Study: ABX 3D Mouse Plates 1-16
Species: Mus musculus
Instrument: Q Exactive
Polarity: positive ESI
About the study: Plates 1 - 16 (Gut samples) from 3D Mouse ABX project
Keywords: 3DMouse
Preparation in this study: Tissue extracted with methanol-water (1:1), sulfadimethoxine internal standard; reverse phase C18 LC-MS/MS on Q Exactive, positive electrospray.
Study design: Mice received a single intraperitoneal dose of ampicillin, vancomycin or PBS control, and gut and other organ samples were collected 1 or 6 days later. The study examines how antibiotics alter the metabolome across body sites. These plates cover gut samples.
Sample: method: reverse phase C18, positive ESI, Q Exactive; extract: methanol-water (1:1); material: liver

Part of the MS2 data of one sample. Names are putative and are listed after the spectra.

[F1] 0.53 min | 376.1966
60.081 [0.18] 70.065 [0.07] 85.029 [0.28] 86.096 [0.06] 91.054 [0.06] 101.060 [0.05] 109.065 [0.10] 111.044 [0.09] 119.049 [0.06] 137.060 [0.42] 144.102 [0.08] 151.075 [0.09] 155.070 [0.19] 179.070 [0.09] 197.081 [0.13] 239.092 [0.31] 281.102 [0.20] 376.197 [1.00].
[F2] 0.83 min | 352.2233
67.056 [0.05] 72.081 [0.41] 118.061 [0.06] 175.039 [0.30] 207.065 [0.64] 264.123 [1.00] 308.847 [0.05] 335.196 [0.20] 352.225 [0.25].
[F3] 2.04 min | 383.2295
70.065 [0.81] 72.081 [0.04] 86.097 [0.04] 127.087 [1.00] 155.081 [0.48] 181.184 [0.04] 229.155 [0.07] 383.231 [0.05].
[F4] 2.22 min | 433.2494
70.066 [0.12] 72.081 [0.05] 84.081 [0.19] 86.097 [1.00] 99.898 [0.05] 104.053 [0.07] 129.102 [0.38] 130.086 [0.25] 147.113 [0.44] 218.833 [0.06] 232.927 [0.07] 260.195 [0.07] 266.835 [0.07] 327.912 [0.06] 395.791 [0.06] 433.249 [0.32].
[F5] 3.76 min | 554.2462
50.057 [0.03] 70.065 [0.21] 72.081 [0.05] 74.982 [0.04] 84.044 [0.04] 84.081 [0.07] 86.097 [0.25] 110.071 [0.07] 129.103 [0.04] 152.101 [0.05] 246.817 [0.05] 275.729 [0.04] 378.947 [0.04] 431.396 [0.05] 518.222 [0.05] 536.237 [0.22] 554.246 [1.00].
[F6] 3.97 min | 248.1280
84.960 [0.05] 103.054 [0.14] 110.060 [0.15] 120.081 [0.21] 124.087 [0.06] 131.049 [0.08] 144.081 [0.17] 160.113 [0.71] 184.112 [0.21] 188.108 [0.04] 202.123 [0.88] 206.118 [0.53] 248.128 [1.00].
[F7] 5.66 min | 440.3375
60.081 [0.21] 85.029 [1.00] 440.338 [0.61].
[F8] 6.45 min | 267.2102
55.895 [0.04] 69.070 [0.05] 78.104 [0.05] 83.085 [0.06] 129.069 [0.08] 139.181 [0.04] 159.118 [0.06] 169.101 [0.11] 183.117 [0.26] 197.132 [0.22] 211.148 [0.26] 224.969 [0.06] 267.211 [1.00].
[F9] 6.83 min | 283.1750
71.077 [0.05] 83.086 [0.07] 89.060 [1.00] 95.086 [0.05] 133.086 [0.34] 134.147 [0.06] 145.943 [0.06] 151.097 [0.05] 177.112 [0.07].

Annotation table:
F1 (376.1966): Composition C17H30NO8+; not identified further.
Peaks:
60.081 C3H10N+
70.065 C4H8N+
85.029 C4H5O2+
86.096 C5H12N+
91.054 C7H7+
101.060 C5H9O2+
109.065 C7H9O+
111.044 C6H7O2+
119.049 C8H7O+
137.060 C8H9O2+
144.102 C7H14NO2+
151.075 C9H11O2+
155.070 C8H11O3+
179.070 C10H11O3+ loss of C7H19NO5
197.081 C10H13O4+ loss of C7H17NO4
281.102 C14H17O6+ loss of C3H13NO2
376.197 C17H30NO8+ (precursor)
F2 (352.2233): Likely formula C18H29N3O4 ([M+H]+, ion C18H30N3O4+).
Ranked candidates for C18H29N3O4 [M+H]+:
0.19 COc1cc(C=CC(=O)NCCCCNCCCN)cc(OC)c1O
0.14 COc1cc(C=CC(=O)NCCCNCCCCN)cc(OC)c1O (in silico)
0.67 none of these
Peaks:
72.081 C4H10N+
118.061 C3H8N3O2+
175.039 C10H7O3+ loss of C8H23N3O
207.065 C11H11O4+ loss of C7H19N3
264.123 C14H18NO4+ loss of C4H12N2
335.196 C18H27N2O4+ loss of NH3
352.225 C18H30N3O4+ (precursor)
F3 (383.2295): Likely formula C18H30N4O5 ([M+H]+, ion C18H31N4O5+). Class: Polypeptides.
Ranked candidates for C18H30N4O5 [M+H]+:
0.10 CC(C)CC(NC(=O)C1CCCN1C(=O)C1CCCN1C(=O)CN)C(=O)O (in silico)
0.06 CCC(C)C(NC(=O)C1CCCN1C(=O)C1CCCN1C(=O)CN)C(=O)O (in silico)
0.84 none of these
Peaks:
70.065 C4H8N+
72.081 C4H10N+
86.097 C5H12N+
127.087 C6H11N2O+
155.081 C7H11N2O2+
229.155 C11H21N2O3+ loss of C7H10N2O2
383.231 C18H31N4O5+ (precursor)
F4 (433.2494): Likely formula C19H36N4O5S ([M+H]+, ion C19H37N4O5S+). Class: Polypeptides.
Peaks:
70.066 C4H8N+
72.081 C4H10N+
84.081 C5H10N+
86.097 C5H12N+
104.053 C4H10NS+
129.102 C6H13N2O+
130.086 C6H12NO2+
147.113 C6H15N2O2+
433.249 C19H37N4O5S+ (precursor)
F5 (554.2462): Level 4: C31H29F2N7O | [M+H]+.
Peaks:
70.065 C4H8N+
72.081 C4H10N+
84.044 C4H6NO+
84.081 C5H10N+
86.097 C5H12N+
110.071 C5H8N3+
129.103 C6H13N2O+
518.222 C31H27FN6O+•
536.237 C31H28F2N7+ loss of H2O
554.246 C31H30F2N7O+ (precursor)
F6 (248.1280): Likely formula C14H17NO3 ([M+H]+, ion C14H18NO3+). Class: Carboxylic acids and derivatives.
Ranked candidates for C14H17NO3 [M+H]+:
0.44 2-(4-oxopent-2-en-2-ylamino)-3-phenylpropanoic acid, CC(=O)C=C(C)NC(Cc1ccccc1)C(=O)O
0.56 none of these
Peaks:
103.054 C8H7+ loss of C6H11NO3
110.060 C6H8NO+ loss of C8H10O2
120.081 C8H10N+ loss of C6H8O3
131.049 C9H7O+ loss of C5H11NO2
144.081 C10H10N+ loss of C4H8O3
160.113 C11H14N+ loss of C3H4O3
184.112 C13H14N+ loss of CH2O2 + H2O
188.108 C12H14NO+ loss of C2H4O2
202.123 C13H16NO+ loss of CH2O2
206.118 C12H16NO2+ loss of C2H2O
248.128 C14H18NO3+ (precursor)
F7 (440.3375): Composition C25H46NO5+; not identified further. Class: Fatty Acyls.
Peaks:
60.081 C3H10N+
85.029 C4H5O2+
440.338 C25H46NO5+ (precursor)
F8 (267.2102): Composition C20H27+; not identified further.
Peaks:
69.070 C5H9+ loss of C15H18
83.085 C6H11+ loss of C14H16
129.069 C10H9+ loss of C10H18
159.118 C12H15+ loss of C8H12
169.101 C13H13+ loss of C7H14
183.117 C14H15+ loss of C6H12
197.132 C15H17+ loss of C5H10
211.148 C16H19+ loss of C4H8
267.211 C20H27+ (precursor)
F9 (283.1750): Composition C12H27O7+; not identified further. Class: Organooxygen compounds. Possibly formed in the source.
Peaks:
83.086 C6H11+
89.060 C4H9O2+ loss of C8H18O5
95.086 C7H11+ loss of C5H16O7
133.086 C6H13O3+ loss of C6H14O4
151.097 C6H15O4+ loss of C6H12O3
177.112 C8H17O4+ loss of C4H10O3
